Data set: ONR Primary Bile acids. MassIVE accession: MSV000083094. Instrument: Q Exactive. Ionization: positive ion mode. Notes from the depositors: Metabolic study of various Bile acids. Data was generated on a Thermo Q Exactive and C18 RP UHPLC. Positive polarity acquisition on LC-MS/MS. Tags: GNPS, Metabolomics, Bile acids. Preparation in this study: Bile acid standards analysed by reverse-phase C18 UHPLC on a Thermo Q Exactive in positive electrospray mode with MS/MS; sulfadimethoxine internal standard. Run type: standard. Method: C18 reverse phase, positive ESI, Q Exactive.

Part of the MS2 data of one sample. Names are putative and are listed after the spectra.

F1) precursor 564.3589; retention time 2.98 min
87.0442 (6, C4H7O2+), 89.0599 (100, C4H9O2+ (piece *CCOCCO)), 107.0707 (3), 133.0861 (60, C6H13O3+ (piece *CCOCCOCCO)), 177.1124 (21, C8H17O4+ (piece *CCOCCOCCOCCO)), 199.0456 (3), 242.8350 (3), 315.9844 (4), 339.3343 (3)
F2) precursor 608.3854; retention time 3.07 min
87.0441 (6, C4H7O2+), 89.0597 (100, C4H9O2+ (piece *CCOCCO)), 133.0860 (53, C6H13O3+ (piece *CCOCCOCCO)), 177.1124 (11, C8H17O4+ (piece *CCOCCOCCOCCO)), 467.2249 (7), 485.0280 (6), 581.7838 (6), 586.2800 (6)
F3) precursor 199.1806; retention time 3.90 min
70.9638 (4), 72.0447 (5, C3H6NO+), 74.0967 (100, C4H12N+), 81.0698 (5, C6H9+), 82.9021 (4), 83.0859 (5, C6H11+), 91.0543 (11, C7H7+), 95.0858 (7, C7H11+), 100.0759 (41, C5H10NO+ (loss of C6H13N)), 117.9598 (5), 125.0022 (6), 125.9613 (4), 128.9507 (8), 136.9046 (6), 146.9615 (5), 172.0904 (4), 176.9815 (6), 199.1815 (41, C11H23N2O+ (precursor))
F4) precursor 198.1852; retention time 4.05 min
55.0548 (27, C4H7+), 57.0704 (25, C4H9+), 67.0547 (7, C5H7+), 69.0703 (38, C5H9+), 71.0494 (10, C4H7O+), 71.0859 (11, C5H11+), 74.0968 (54, C4H12N+), 81.0701 (46, C6H9+), 83.0858 (93, C6H11+), 84.0113 (6), 91.0545 (76, C7H7+), 93.0697 (8, C7H9+), 95.0856 (25, C7H11+), 97.0648 (15, C6H9O+), 97.1012 (60, C7H13+), 99.0807 (6, C6H11O+ (loss of C6H13N)), 100.0758 (55, C5H10NO+ (loss of C7H14)), 107.0855 (34, C8H11+ (loss of C4H13NO)), 109.1015 (8, C8H13+ (loss of C4H11NO)), 111.0808 (15, C7H11O+ (loss of C5H13N)), 113.9634 (7), 114.0916 (30, C6H12NO+ (loss of C6H12)), 115.9642 (36), 121.1011 (24, C9H13+ (loss of C3H11NO)), 125.0028 (6), 125.0963 (15, C8H13O+ (loss of C4H11N)), 128.1072 (7, C7H14NO+ (loss of C5H10)), 133.0568 (6), 133.9747 (7), 142.1235 (8, C8H16NO+ (loss of C4H8)), 163.1482 (86, C12H19+ (loss of H2O + NH3)), 170.0952 (20), 181.1582 (51, C12H21O+ (loss of NH3)), 198.1856 (100, C12H24NO+ (precursor))
F5) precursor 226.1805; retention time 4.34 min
55.0548 (11, C4H7+), 57.0704 (8, C4H9+), 67.0546 (11, C5H7+), 69.0702 (13, C5H9+), 71.0496 (5, C4H7O+), 71.0859 (5, C5H11+), 79.0546 (4, C6H7+), 81.0701 (27, C6H9+), 83.0857 (29, C6H11+), 86.0600 (4), 93.0701 (11, C7H9+), 95.0856 (28, C7H11+), 97.0649 (9, C6H9O+), 97.1013 (21, C7H13+), 100.0758 (8, C5H10NO+), 107.0856 (19, C8H11+), 109.1012 (6, C8H13+), 110.0965 (5, C7H12N+), 111.0806 (8, C7H11O+), 114.0915 (7, C6H12NO+), 121.1013 (19, C9H13+), 123.1170 (4, C9H15+), 124.1122 (8, C8H14N+), 125.0963 (4, C8H13O+), 131.0856 (4), 135.1170 (4, C10H15+ (loss of C3H9NO2)), 138.1278 (6, C9H16N+ (loss of C4H8O2)), 163.1483 (36, C12H19+ (loss of CH5NO2)), 173.1328 (9), 180.1748 (71, C12H22N+ (loss of CH2O2)), 181.1589 (12, C12H21O+ (loss of CH3NO)), 181.1780 (4), 190.1594 (4), 198.1853 (11), 208.1697 (7), 226.1805 (100, C13H24NO2+ (precursor))
F6) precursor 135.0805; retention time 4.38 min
79.0543 (4, C6H7+ (loss of C3H4O)), 91.0543 (6, C7H7+ (loss of C2H4O)), 93.0700 (5, C7H9+ (loss of C2H2O)), 107.0493 (100, C7H7O+ (loss of C2H4)), 107.0855 (9, C8H11+ (loss of CO)), 108.0527 (5), 135.0806 (12, C9H11O+ (precursor))
F7) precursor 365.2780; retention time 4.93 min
126.0527 (55, C4H9NNaO2+), 138.0550 (7, C7H8NO2+), 204.0884 (3), 240.2322 (31, C15H30NO+), 262.2135 (37, C15H29NNaO+), 307.2719 (62, C17H36N2NaO+ (loss of C2H2O2)), 331.3486 (3), 365.2782 (100, C19H38N2NaO3+ (precursor))
F8) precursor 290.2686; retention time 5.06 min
56.0499 (5, C3H6N+), 57.0703 (4, C4H9+), 58.0656 (5, C3H8N+), 71.0859 (2, C5H11+), 74.0603 (7, C3H8NO+), 88.0759 (9, C4H10NO+), 106.0862 (2, C4H12NO2+), 118.0861 (2, C5H12NO2+), 122.0812 (10, C4H12NO3+), 242.2480 (39, C15H32NO+ (loss of CH4O2)), 242.2728 (2), 243.2511 (2), 272.2598 (1), 290.2687 (100, C16H36NO3+ (precursor))
F9) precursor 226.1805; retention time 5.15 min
55.0548 (9, C4H7+), 57.0704 (10, C4H9+), 67.0547 (6, C5H7+), 69.0703 (16, C5H9+), 71.0859 (4, C5H11+), 79.0544 (4, C6H7+), 81.0702 (34, C6H9+), 83.0857 (32, C6H11+), 84.9598 (3), 85.0647 (3, C5H9O+), 85.1010 (3, C6H13+), 91.0543 (15), 93.0702 (11, C7H9+), 95.0855 (22, C7H11+), 97.0648 (4, C6H9O+), 97.1013 (17, C7H13+), 100.0756 (5, C5H10NO+), 107.0857 (21, C8H11+), 109.1016 (3, C8H13+), 111.0803 (5, C7H11O+), 114.0915 (4, C6H12NO+), 121.1013 (19, C9H13+), 124.1118 (3, C8H14N+), 125.0961 (4, C8H13O+), 131.0862 (4), 138.1283 (4, C9H16N+ (loss of C4H8O2)), 147.1170 (4), 162.0077 (5), 163.1481 (32, C12H19+ (loss of CH5NO2)), 173.1327 (5), 180.1746 (68, C12H22N+ (loss of CH2O2)), 181.1588 (17, C12H21O+ (loss of CH3NO)), 181.1769 (5), 198.1854 (4), 208.1698 (4), 226.1803 (100, C13H24NO2+ (precursor))
F10) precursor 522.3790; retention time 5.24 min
86.0964 (58, C5H12N+), 132.1020 (95, C6H14NO2+), 171.1168 (8, C13H15+), 173.7882 (6), 191.0176 (6), 199.1476 (10, C15H19+), 209.1328 (27, C16H17+), 213.1634 (8, C16H21+), 214.1439 (14, C11H20NO3+), 227.1417 (9), 227.1792 (7, C17H23+), 238.8265 (6), 295.2428 (7), 319.2428 (32), 337.2514 (74), 468.3473 (100, C30H46NO3+ (loss of 3 H2O)), 469.3539 (7, C27H49O6+ (loss of C3H3N))
F11) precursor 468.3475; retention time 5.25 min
81.0700 (6, C6H9+), 86.0965 (81, C5H12N+), 93.0698 (5, C7H9+), 95.0856 (6, C7H11+), 105.0701 (8, C8H9+), 107.0857 (12, C8H11+), 109.1013 (6, C8H13+), 119.0856 (6, C9H11+), 132.1020 (100, C6H14NO2+), 135.1168 (5, C10H15+), 145.1015 (7, C11H13+), 147.1166 (8, C11H15+), 157.1013 (7, C12H13+), 159.1172 (9, C12H15+), 171.1169 (6, C13H15+), 185.1324 (8, C14H17+), 199.1488 (10, C15H19+), 201.1634 (5, C15H21+), 209.1325 (30, C16H17+), 211.1480 (8, C16H19+), 213.1642 (13, C16H21+), 214.1441 (21, C11H20NO3+), 223.1487 (6, C17H19+), 225.1636 (7, C17H21+), 227.1431 (16, C16H19O+), 227.1788 (11, C17H23+), 229.1592 (9, C16H21O+), 237.1632 (5, C18H21+), 241.1948 (7, C18H25+), 293.2264 (5, C22H29+), 295.2425 (10, C22H31+), 319.2419 (41, C24H31+), 320.2449 (7), 337.2525 (75, C24H33O+), 338.2566 (11), 468.3475 (59, C30H46NO3+ (precursor))
F12) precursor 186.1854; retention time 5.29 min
53.9365 (1), 56.9650 (1), 57.0341 (1, C3H5O+), 57.0705 (2, C4H9+), 74.0604 (6, C3H8NO+), 84.9598 (2), 88.0218 (5), 130.1227 (10, C7H16NO+ (loss of C4H8)), 130.1590 (19, C8H20N+ (loss of C3H4O)), 186.1854 (100, C11H24NO+ (precursor))
F13) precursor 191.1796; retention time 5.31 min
57.0703 (4), 69.0703 (7, C5H9+), 83.0858 (17, C6H11+), 93.0700 (7, C7H9+ (loss of C7H14)), 95.0855 (3), 105.9630 (10), 107.0493 (32), 107.0856 (15, C8H11+ (loss of C6H12)), 109.1012 (9, C8H13+ (loss of C6H10)), 121.0647 (15), 121.1012 (36, C9H13+ (loss of C5H10)), 135.0805 (59), 135.1168 (100, C10H15+ (loss of C4H8)), 136.1205 (4), 145.1016 (3), 149.0233 (4), 149.0964 (34), 149.1324 (13, C11H17+ (loss of C3H6)), 149.9408 (3), 150.0267 (13), 167.9510 (16), 191.1796 (48, C14H23+ (precursor))
F14) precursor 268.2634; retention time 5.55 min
51.0764 (5), 57.0704 (11, C4H9+), 69.0702 (9, C5H9+), 83.0857 (17, C6H11+), 97.1015 (8, C7H13+), 213.1134 (10), 221.1414 (8), 226.2539 (9, C15H32N+ (loss of C2H2O)), 268.2628 (100, C17H34NO+ (precursor))
F15) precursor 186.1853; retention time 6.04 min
55.0545 (5, C4H7+), 57.0705 (17, C4H9+), 57.9939 (3), 60.0448 (36, C2H6NO+), 69.0703 (26, C5H9+), 71.0859 (16, C5H11+), 74.0603 (4, C3H8NO+), 83.0855 (8, C6H11+), 84.9598 (7), 88.0218 (15), 97.1013 (4, C7H13+ (loss of C4H11NO)), 111.1170 (5, C8H15+ (loss of C3H9NO)), 128.1233 (4), 186.1855 (100, C11H24NO+ (precursor))
F16) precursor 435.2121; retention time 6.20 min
115.0754 (29, C6H11O2+), 146.9819 (31, C2H5NaO4P+), 203.0441 (10, C6H13NaO4P+), 221.0554 (13, C6H15NaO5P+), 321.1440 (100, C12H27NaO6P+), 322.1496 (5), 435.2129 (6, C18H37NaO8P+ (precursor))
F17) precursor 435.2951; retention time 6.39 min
55.0546 (5, C4H7+), 57.0704 (13, C4H9+ (piece *CCCC)), 83.0494 (4, C5H7O+), 89.0598 (100, C4H9O2+), 101.0962 (16, C6H13O+ (piece *CCOCCCC)), 107.0703 (23, C4H11O3+), 111.0443 (16, C6H7O2+), 145.1224 (38, C8H17O2+ (piece *CCOCCOCCCC)), 155.0704 (95, C8H11O3+), 157.0861 (25, C8H13O3+), 163.1332 (52, C8H19O3+ (piece *OCCOCCOCCCC)), 173.0812 (14, C8H13O4+), 217.1071 (18, C10H17O5+), 255.1612 (4), 261.1337 (6, C12H21O6+), 317.1954 (15, C16H29O6+ (piece *CCOC(=O)CCCCC(=O)OCCOCCOCCCC))
F18) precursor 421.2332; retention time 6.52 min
57.9582 (1), 84.0465 (1), 111.9512 (2), 141.0886 (2, C6H14NaO2+), 146.9820 (46, C2H5NaO4P+), 203.0436 (11, C6H13NaO4P+), 221.0542 (14, C6H15NaO5P+), 314.3009 (2), 321.1442 (43, C12H27NaO6P+), 354.8718 (2), 421.2336 (100, C18H39NaO7P+ (precursor))

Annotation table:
F1 (564.3589): [M+NH4]+ of C24H50O13: dodecaethylene glycol, OCCOCCOCCOCCOCCOCCOCCOCCOCCOCCOCCOCCO. Likely class: Organooxygen compounds.
Ranked candidates for C24H50O13 [M+NH4]+: dodecaethylene glycol, OCCOCCOCCOCCOCCOCCOCCOCCOCCOCCOCCOCCO 0.96 | other 0.04
F2 (608.3854): [M+NH4]+ of C26H54O14: HO-PEG13-OH, OCCOCCOCCOCCOCCOCCOCCOCCOCCOCCOCCOCCOCCO. Likely class: Organooxygen compounds.
Ranked candidates for C26H54O14 [M+NH4]+: HO-PEG13-OH, OCCOCCOCCOCCOCCOCCOCCOCCOCCOCCOCCOCCOCCO 0.96 | other 0.04
F3 (199.1806): Ion C11H23N2O+, likely [M+H]+ of C11H22N2O; structure open. Likely class: Organic carbonic acids and derivatives.
Ranked candidates for C11H22N2O [M+H]+: 3-cyclohexyl-1,1-diethylurea, CCN(CC)C(=O)NC1CCCCC1 0.20 | other 0.80
F4 (198.1852): Composition C12H24NO+; not identified further. Likely class: Fatty Acyls.
Ranked candidates for C12H25NO2 [M+H-H2O]+: 3-hydroxydodecanamide, CCCCCCCCCC(O)CC(N)=O 0.07 | CCCCCCC(O)CCCCC(N)=O (in silico) 0.03 | other 0.90
F5 (226.1805): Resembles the [M+H-H2O]+ spectrum of FA 13:1;O2 (m/z 227.1642); the precursor differs by +HN -O. Ion formula C13H24NO2+. Suggests O replaced by NH (such as acid to amide). The formula is firmer than the structure.
F6 (135.0805): Composition C9H11O+; not identified further.
F7 (365.2780): [M+Na]+ of C19H38N2O3: Lauramidopropyl betaine, CCCCCCCCCCCC(=O)NCCC[N+](C)(C)CC(=O)[O-], or an isomer much like it. Likely class: Carboxylic acids and derivatives.
Ranked candidates for C19H38N2O3 [M+Na]+: Lauramidopropyl betaine, CCCCCCCCCCCC(=O)NCCC[N+](C)(C)CC(=O)[O-] 0.94 | other 0.06
F8 (290.2686): Ion C16H36NO3+, likely [M+H]+ of C16H35NO3; structure open.
Ranked candidates for C16H35NO3 [M+H]+: N,N-bis(2-hydroxyethyl)dodecan-1-amine oxide, CCCCCCCCCCCC[N+]([O-])(CCO)CCO 0.49 | other 0.51
F9 (226.1805): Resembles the [M+H-H2O]+ spectrum of FA 13:1;O2 (m/z 227.1642); the precursor differs by +HN -O. Ion formula C13H24NO2+. Suggests O replaced by NH (such as acid to amide). The formula is firmer than the structure.
F10 (522.3790): [M+H]+ of C30H51NO6: Leucocholic acid, CC(C)CC(NC(=O)CCC(C)C1CCC2C3C(O)CC4CC(O)CCC4(C)C3CC(O)C12C)C(=O)O, or an isomer much like it. Likely class: Steroids and steroid derivatives.
Ranked candidates for C30H51NO6 [M+H]+: Leucocholic acid, CC(C)CC(NC(=O)CCC(C)C1CCC2C3C(O)CC4CC(O)CCC4(C)C3CC(O)C12C)C(=O)O 0.08 | Ile-CA, CCC(C)C(NC(=O)CCC(C)C1CCC2C3C(O)CC4CC(O)CCC4(C)C3CC(O)C12C)C(=O)O 0.06 | CC(CCC(=O)NCCCCCC(=O)O)C1CCC2C3C(O)CC4CC(O)CCC4(C)C3CC(O)C12C 0.06 | CCC(C)C(NC(=O)CCC(C)C1CCC2C3CC(O)C4CC(O)CCC4(C)C3CC(O)C12C)C(=O)O 0.03 | COC(=O)C(NC(=O)CCC(C)C1CCC2C3C(O)CC4CC(O)CCC4(C)C3CC(O)C12C)C(C)C 0.03 | other 0.74
F11 (468.3475): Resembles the [M+H-2H2O]+ spectrum of Ile-DCA (CCC(C)C(NC(=O)CCC(C)C1CCC2C3CCC4CC(O)CCC4(C)C3CC(O)C12C)C(=O)O, m/z 470.3629); the precursor differs by -H2. That gives C30H46NO3+. The formula is firmer than the structure. Possibly an in-source product of F10.
F12 (186.1854): Ion C11H24NO+, likely [M+H]+ of C11H23NO; structure open. Likely class: Carboxylic acids and derivatives.
Ranked candidates for C11H23NO [M+H]+: N,N-dibutylpropanamide, CCCCN(CCCC)C(=O)CC 0.31 | other 0.69
F13 (191.1796): Composition C14H23+; not identified further.
F14 (268.2634): Composition C17H34NO+; not identified further.
F15 (186.1853): Ion C11H24NO+, likely [M+H]+ of C11H23NO; structure open.
F16 (435.2121): Ion C18H37NaO8P+, likely [M+Na]+ of C18H37O8P; structure open. Likely class: Organic phosphoric acids and derivatives.
Ranked candidates for C18H37O8P [M+Na]+: bis(2-butoxyethyl) 2-(4-oxobutoxy)ethyl phosphate, CCCCOCCOP(=O)(OCCOCCCC)OCCOCCCC=O 0.11 | CCCCOCCOP(=O)(OCCOCCCC)OCCOC(=O)CCC (in silico) 0.08 | CCCCOCCOP(=O)(OCCOCCCC)OCCOC(=O)C(C)C (in silico) 0.03 | other 0.78
F17 (435.2951): C22H42O8, seen as [M+H]+. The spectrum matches Bis[2-(2-butoxyethoxy)ethyl] hexandioate, CCCCOCCOCCOC(=O)CCCCC(=O)OCCOCCOCCCC (MSI level 2).
F18 (421.2332): Ion C18H39NaO7P+, likely [M+Na]+ of C18H39O7P; structure open. Likely class: Organic phosphoric acids and derivatives.
Ranked candidates for C18H39O7P [M+Na]+: Tri(butoxyethyl)phosphate, CCCCOCCOP(=O)(OCCOCCCC)OCCOCCCC 0.17 | other 0.83
